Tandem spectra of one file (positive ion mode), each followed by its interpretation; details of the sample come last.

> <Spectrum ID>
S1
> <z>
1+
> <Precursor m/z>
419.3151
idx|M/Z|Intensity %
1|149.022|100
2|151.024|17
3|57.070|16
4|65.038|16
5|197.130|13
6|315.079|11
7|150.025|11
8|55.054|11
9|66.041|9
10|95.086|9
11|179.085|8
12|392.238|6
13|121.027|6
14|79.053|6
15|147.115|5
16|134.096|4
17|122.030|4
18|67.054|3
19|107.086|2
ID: Composition C26H43O4+; not identified further. Confidence 0.97. Eluted at 19.6 min.
Assigned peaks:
- 55.054 C4H7+
- 57.070 C4H9+
- 65.038 C5H5+
- 79.053 C6H7+
- 95.086 C7H11+
- 149.022 C8H5O3+
- 179.085 C14H11+

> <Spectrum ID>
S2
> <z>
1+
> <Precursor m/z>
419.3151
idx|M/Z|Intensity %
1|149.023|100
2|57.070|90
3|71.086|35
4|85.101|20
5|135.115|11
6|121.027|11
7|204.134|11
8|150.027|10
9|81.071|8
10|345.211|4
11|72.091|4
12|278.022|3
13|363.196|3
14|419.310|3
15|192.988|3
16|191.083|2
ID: [M+H]+ of Diisononyl phthalate (C26H42O4); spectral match. CC(C)CCCCCCOC(=O)c1ccccc1C(=O)OCCCCCCC(C)C A positional isomer or stereoisomer could give the same spectrum. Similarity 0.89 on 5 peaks. Eluted at 19.6 min.
Assigned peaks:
- 57.070 C4H9+
- 71.086 C5H11+
- 85.101 C6H13+
- 149.023 C8H5O3+
- 419.310 C26H43O4+ (precursor)

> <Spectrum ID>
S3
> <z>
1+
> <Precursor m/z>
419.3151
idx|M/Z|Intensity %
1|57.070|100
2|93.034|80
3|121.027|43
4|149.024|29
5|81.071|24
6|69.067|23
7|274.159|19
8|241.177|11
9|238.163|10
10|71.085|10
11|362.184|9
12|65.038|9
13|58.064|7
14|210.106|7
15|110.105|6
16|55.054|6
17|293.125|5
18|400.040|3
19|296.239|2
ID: Likely formula C26H42O4 ([M+H]+, ion C26H43O4+). Confidence 0.95. Eluted at 19.6 min.
Assigned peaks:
- 55.054 C4H7+
- 57.070 C4H9+
- 65.038 C5H5+
- 71.085 C5H11+
- 81.071 C6H9+
- 93.034 C6H5O+
- 121.027 C7H5O2+
- 149.024 C8H5O3+

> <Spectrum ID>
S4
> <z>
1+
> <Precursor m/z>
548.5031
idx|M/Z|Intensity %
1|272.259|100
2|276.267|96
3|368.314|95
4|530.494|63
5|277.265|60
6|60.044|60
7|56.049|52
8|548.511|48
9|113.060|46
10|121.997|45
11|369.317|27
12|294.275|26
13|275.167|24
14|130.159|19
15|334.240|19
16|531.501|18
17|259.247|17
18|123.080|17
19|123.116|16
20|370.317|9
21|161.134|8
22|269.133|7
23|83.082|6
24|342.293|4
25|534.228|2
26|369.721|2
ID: Ion formula probably C35H66NO3+. Confidence 0.81. Eluted at 19.7 min.
Assigned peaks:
- 56.049 C3H6N+
- 60.044 C2H6NO+
- 113.060 C6H9O2+
- 123.080 C8H11O+
- 123.116 C9H15+
- 130.159 C8H20N+
- 272.259 C16H34NO2+
- 276.267 C19H34N+
- 368.314 C22H42NO3+
- 530.494 C35H64NO2+ (loss of H2O)
- 531.501 C35H65NO2+•

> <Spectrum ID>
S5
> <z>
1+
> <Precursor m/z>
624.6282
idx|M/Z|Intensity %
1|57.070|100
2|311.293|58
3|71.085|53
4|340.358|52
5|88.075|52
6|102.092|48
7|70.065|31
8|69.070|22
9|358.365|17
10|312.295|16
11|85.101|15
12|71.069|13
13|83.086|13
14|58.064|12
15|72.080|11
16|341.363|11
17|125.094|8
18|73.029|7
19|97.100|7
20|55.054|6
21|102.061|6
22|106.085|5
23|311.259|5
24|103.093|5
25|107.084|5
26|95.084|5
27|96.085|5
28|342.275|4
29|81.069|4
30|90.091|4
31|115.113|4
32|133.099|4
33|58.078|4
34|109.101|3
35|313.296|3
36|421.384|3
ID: Composition C40H82NO3+; not identified further. Confidence 0.99. Eluted at 20.0 min.
Assigned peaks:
- 55.054 C4H7+
- 57.070 C4H9+
- 58.064 C3H8N+
- 69.070 C5H9+
- 70.065 C4H8N+
- 71.085 C5H11+
- 72.080 C4H10N+
- 73.029 C3H5O2+
- 81.069 C6H9+
- 83.086 C6H11+
- 85.101 C6H13+
- 88.075 C4H10NO+
- 97.100 C7H13+
- 102.092 C5H12NO+
- 311.259 C19H35O3+
- 311.293 C20H39O2+
- 340.358 C22H46NO+
- 358.365 C22H48NO2+
Ranked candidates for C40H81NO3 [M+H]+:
- 2-[2-hydroxyethyl(octadecyl)amino]ethyl octadecanoate, CCCCCCCCCCCCCCCCCCN(CCO)CCOC(=O)CCCCCCCCCCCCCCCCC (0.48)
- none of these (0.52)

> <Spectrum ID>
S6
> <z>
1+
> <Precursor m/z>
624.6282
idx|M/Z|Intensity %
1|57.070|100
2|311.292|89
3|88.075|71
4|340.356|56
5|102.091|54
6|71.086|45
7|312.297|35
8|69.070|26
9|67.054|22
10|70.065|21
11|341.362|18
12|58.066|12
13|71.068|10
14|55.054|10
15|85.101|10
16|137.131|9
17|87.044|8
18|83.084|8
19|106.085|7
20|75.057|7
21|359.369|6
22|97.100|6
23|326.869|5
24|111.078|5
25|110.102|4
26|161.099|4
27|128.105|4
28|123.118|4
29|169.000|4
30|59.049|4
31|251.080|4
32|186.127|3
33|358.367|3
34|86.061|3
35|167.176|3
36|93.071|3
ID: Composition C40H82NO3+; not identified further. Confidence 0.99. Eluted at 20.0 min.
Assigned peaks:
- 55.054 C4H7+
- 57.070 C4H9+
- 58.066 C3H8N+
- 67.054 C5H7+
- 69.070 C5H9+
- 70.065 C4H8N+
- 71.086 C5H11+
- 85.101 C6H13+
- 87.044 C4H7O2+
- 88.075 C4H10NO+
- 102.091 C5H12NO+
- 311.292 C20H39O2+
- 340.356 C22H46NO+
Ranked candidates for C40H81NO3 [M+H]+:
- 2-[2-hydroxyethyl(octadecyl)amino]ethyl octadecanoate, CCCCCCCCCCCCCCCCCCN(CCO)CCOC(=O)CCCCCCCCCCCCCCCCC (0.48)
- none of these (0.52)

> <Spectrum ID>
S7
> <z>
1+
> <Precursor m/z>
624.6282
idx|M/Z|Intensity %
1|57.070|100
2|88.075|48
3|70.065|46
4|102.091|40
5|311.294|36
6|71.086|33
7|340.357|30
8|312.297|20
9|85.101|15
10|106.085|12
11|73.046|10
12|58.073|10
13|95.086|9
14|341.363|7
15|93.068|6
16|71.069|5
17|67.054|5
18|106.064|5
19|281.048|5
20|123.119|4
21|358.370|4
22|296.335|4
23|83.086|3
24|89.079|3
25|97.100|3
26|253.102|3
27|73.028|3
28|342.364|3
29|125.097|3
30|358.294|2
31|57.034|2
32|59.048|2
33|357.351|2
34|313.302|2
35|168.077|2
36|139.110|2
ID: Composition C40H82NO3+; not identified further. Confidence 0.99. Eluted at 20.0 min.
Assigned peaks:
- 57.070 C4H9+
- 67.054 C5H7+
- 70.065 C4H8N+
- 71.086 C5H11+
- 85.101 C6H13+
- 88.075 C4H10NO+
- 95.086 C7H11+
- 102.091 C5H12NO+
- 106.085 C4H12NO2+
- 311.294 C20H39O2+
- 340.357 C22H46NO+
Ranked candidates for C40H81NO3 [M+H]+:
- 2-[2-hydroxyethyl(octadecyl)amino]ethyl octadecanoate, CCCCCCCCCCCCCCCCCCN(CCO)CCOC(=O)CCCCCCCCCCCCCCCCC (0.48)
- none of these (0.52)

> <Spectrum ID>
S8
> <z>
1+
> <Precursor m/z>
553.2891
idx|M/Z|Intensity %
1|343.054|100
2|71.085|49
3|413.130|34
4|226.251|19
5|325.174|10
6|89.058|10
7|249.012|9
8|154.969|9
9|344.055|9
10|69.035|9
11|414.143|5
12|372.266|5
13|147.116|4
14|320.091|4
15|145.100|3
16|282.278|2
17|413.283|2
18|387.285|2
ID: Unassigned. Eluted at 20.0 min.

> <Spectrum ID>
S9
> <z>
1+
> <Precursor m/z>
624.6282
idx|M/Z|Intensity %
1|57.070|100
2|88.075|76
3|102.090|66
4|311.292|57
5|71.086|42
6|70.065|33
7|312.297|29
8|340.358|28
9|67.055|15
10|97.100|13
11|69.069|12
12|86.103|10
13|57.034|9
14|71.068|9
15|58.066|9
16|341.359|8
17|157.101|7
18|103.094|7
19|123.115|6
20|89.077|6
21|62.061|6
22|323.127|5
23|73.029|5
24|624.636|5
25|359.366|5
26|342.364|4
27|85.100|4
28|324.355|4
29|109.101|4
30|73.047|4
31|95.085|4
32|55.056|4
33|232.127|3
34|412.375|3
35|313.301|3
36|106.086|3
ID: Composition C40H82NO3+; not identified further. Confidence 0.99. Eluted at 20.0 min.
Assigned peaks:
- 57.034 C3H5O+
- 57.070 C4H9+
- 58.066 C3H8N+
- 62.061 C2H8NO+
- 67.055 C5H7+
- 69.069 C5H9+
- 70.065 C4H8N+
- 71.086 C5H11+
- 73.029 C3H5O2+
- 88.075 C4H10NO+
- 97.100 C7H13+
- 102.090 C5H12NO+
- 340.358 C22H46NO+
Ranked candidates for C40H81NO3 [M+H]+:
- 2-[2-hydroxyethyl(octadecyl)amino]ethyl octadecanoate, CCCCCCCCCCCCCCCCCCN(CCO)CCOC(=O)CCCCCCCCCCCCCCCCC (0.48)
- none of these (0.52)

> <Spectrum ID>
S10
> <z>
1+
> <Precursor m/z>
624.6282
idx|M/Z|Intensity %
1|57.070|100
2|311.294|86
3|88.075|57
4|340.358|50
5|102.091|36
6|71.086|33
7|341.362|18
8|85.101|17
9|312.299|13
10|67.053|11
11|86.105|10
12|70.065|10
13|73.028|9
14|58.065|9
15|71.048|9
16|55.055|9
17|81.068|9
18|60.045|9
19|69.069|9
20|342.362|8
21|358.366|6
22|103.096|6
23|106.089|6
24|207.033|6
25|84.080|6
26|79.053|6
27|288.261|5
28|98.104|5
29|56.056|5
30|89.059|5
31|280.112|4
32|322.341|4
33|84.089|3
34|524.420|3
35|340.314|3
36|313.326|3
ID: Composition C40H82NO3+; not identified further. Confidence 0.99. Eluted at 20.1 min.
Assigned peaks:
- 55.055 C4H7+
- 57.070 C4H9+
- 58.065 C3H8N+
- 60.045 C2H6NO+
- 67.053 C5H7+
- 69.069 C5H9+
- 70.065 C4H8N+
- 71.048 C4H7O+
- 71.086 C5H11+
- 73.028 C3H5O2+
- 84.080 C5H10N+
- 85.101 C6H13+
- 88.075 C4H10NO+
- 102.091 C5H12NO+
- 311.294 C20H39O2+
- 340.358 C22H46NO+
- 358.366 C22H48NO2+
Ranked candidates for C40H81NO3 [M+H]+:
- 2-[2-hydroxyethyl(octadecyl)amino]ethyl octadecanoate, CCCCCCCCCCCCCCCCCCN(CCO)CCOC(=O)CCCCCCCCCCCCCCCCC (0.48)
- none of these (0.52)

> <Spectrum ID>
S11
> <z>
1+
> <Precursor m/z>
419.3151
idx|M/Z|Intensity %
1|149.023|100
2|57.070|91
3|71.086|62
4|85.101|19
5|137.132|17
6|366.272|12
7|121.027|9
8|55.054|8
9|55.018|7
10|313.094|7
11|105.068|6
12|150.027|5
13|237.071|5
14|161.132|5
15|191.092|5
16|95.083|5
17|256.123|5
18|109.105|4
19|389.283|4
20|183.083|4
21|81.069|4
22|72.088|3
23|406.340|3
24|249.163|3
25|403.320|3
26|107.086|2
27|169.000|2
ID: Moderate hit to Diisononyl phthalate, C(=O)(OCCCCCCC(C)C)c1ccccc1C(=O)OCCCCCCC(C)C; C26H42O4 as [M+H]+. The formula is firmer than the structure. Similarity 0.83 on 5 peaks. Eluted at 20.2 min.
Assigned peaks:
- 57.070 C4H9+
- 71.086 C5H11+
- 85.101 C6H13+
- 149.023 C8H5O3+

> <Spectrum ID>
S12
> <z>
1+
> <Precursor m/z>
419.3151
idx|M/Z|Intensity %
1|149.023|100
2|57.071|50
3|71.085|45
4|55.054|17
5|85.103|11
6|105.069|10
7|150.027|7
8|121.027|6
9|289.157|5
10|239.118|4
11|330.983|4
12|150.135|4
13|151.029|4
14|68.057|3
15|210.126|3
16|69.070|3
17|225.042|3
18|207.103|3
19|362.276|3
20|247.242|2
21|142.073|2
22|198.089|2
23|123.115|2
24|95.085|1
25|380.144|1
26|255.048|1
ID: Level 3: C26H42O4 | [M+H]+ | Diisononyl phthalate or isomer | CC(C)CCCCCCOC(=O)c1ccccc1C(=O)OCCCCCCC(C)C. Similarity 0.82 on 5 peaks. Eluted at 20.2 min.
Assigned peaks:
- 57.071 C4H9+
- 71.085 C5H11+
- 149.023 C8H5O3+

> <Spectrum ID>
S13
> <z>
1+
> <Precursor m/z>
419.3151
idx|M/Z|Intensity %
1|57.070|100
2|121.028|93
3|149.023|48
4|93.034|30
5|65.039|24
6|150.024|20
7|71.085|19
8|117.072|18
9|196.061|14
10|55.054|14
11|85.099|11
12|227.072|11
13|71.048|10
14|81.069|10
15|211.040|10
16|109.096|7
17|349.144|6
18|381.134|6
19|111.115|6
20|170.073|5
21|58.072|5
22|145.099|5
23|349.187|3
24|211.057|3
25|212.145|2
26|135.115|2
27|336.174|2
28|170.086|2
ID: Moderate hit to Diisononyl phthalate, C(CCCC(C)C)CCOC(=O)c1ccccc1C(=O)OCCCCCCC(C)C; C26H42O4 as [M+H]+. The formula is firmer than the structure. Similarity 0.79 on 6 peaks. Eluted at 20.2 min.
Assigned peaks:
- 57.070 C4H9+
- 65.039 C5H5+
- 71.085 C5H11+
- 93.034 C6H5O+
- 121.028 C7H5O2+
- 149.023 C8H5O3+

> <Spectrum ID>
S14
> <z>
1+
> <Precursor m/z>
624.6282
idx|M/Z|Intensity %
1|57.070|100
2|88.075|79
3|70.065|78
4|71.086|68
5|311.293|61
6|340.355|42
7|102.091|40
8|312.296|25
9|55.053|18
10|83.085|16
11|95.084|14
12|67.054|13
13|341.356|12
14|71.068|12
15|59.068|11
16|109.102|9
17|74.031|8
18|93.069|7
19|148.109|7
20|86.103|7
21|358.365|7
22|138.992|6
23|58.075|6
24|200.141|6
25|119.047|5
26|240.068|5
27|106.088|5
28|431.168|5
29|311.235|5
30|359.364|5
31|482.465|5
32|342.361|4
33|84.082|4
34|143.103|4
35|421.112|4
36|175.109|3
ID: Composition C40H82NO3+; not identified further. Likely class: Fatty Acyls. Confidence 0.99. Eluted at 20.4 min.
Assigned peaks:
- 55.053 C4H7+
- 57.070 C4H9+
- 67.054 C5H7+
- 70.065 C4H8N+
- 71.086 C5H11+
- 83.085 C6H11+
- 88.075 C4H10NO+
- 93.069 C7H9+
- 102.091 C5H12NO+
- 109.102 C8H13+
- 311.293 C20H39O2+
- 340.355 C22H46NO+
Ranked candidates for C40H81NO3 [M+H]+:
- 2-[2-hydroxyethyl(octadecyl)amino]ethyl octadecanoate, CCCCCCCCCCCCCCCCCCN(CCO)CCOC(=O)CCCCCCCCCCCCCCCCC (0.48)
- none of these (0.52)

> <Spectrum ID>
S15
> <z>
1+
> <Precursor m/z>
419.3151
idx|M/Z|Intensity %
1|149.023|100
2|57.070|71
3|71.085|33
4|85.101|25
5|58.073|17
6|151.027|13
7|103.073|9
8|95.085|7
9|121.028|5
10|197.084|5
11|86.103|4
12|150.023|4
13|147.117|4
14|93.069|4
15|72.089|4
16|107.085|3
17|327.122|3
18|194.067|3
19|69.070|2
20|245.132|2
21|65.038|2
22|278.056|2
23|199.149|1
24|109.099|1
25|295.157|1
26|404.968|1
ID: Tentative: Diisononyl phthalate (C26H42O4, [M+H]+), CC(C)CCCCCCOC(=O)c1ccccc1C(=O)OCCCCCCC(C)C, or a close isomer. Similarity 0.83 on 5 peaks. Eluted at 20.4 min.
Assigned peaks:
- 57.070 C4H9+
- 71.085 C5H11+
- 85.101 C6H13+
- 121.028 C7H5O2+
- 149.023 C8H5O3+

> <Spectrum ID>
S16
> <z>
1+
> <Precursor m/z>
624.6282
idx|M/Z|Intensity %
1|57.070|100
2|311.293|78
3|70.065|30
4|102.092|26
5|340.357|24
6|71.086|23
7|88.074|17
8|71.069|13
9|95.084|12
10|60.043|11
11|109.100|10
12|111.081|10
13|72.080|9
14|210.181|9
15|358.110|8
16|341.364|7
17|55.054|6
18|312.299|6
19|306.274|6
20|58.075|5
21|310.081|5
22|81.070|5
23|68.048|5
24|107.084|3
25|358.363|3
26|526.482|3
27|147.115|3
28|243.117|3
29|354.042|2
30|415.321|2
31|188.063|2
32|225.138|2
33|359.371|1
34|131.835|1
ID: Composition C40H82NO3+; not identified further. Confidence 0.99. Eluted at 20.6 min.
Assigned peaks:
- 55.054 C4H7+
- 57.070 C4H9+
- 70.065 C4H8N+
- 71.086 C5H11+
- 72.080 C4H10N+
- 81.070 C6H9+
- 102.092 C5H12NO+
- 111.081 C7H11O+
- 311.293 C20H39O2+
- 340.357 C22H46NO+
Ranked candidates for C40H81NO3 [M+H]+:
- 2-[2-hydroxyethyl(octadecyl)amino]ethyl octadecanoate, CCCCCCCCCCCCCCCCCCN(CCO)CCOC(=O)CCCCCCCCCCCCCCCCC (0.48)
- none of these (0.52)

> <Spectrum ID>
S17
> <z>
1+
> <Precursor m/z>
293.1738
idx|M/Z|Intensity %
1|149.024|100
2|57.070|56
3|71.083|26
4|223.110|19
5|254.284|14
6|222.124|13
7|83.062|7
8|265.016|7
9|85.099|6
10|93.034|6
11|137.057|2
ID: Likely formula C17H24O4 ([M+H]+, ion C17H25O4+). Likely class: Benzene and substituted derivatives. Confidence 0.92. Eluted at 20.6 min.
Assigned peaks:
- 57.070 C4H9+
- 93.034 C6H5O+
- 149.024 C8H5O3+
- 222.124 C13H18O3+•
- 223.110 C16H15O+ (loss of CH10O3)
Ranked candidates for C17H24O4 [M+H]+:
- monoisononyl phthalate, CC(C)CCCCCCOC(=O)c1ccccc1C(=O)O (0.12)
- 2-nonoxycarbonylbenzoic acid, CCCCCCCCCOC(=O)c1ccccc1C(=O)O (0.04)
- none of these (0.84)

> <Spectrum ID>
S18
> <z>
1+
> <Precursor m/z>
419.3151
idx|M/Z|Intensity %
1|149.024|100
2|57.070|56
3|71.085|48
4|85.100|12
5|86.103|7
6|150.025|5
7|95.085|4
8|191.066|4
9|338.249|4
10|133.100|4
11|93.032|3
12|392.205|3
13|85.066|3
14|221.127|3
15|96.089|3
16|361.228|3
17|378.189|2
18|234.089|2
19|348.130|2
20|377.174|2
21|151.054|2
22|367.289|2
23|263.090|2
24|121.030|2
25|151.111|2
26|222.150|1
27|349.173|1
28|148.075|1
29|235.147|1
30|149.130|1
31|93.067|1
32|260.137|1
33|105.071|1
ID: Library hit: Diisononyl phthalate; C26H42O4; [M+H]+; CC(C)CCCCCCOC(=O)c1ccccc1C(=O)OCCCCCCC(C)C. Stereochemistry is not determined. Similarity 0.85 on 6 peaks. Eluted at 20.7 min.
Assigned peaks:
- 57.070 C4H9+
- 71.085 C5H11+
- 85.100 C6H13+
- 149.024 C8H5O3+

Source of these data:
Organisms in the study include: Tolypocladium inflatum, Tolypocladium geodes, Tolypocladium cylindrosporum, Tolypocladium tundrense
Acquired on: 6545 Q-TOF LC/MS
Preparation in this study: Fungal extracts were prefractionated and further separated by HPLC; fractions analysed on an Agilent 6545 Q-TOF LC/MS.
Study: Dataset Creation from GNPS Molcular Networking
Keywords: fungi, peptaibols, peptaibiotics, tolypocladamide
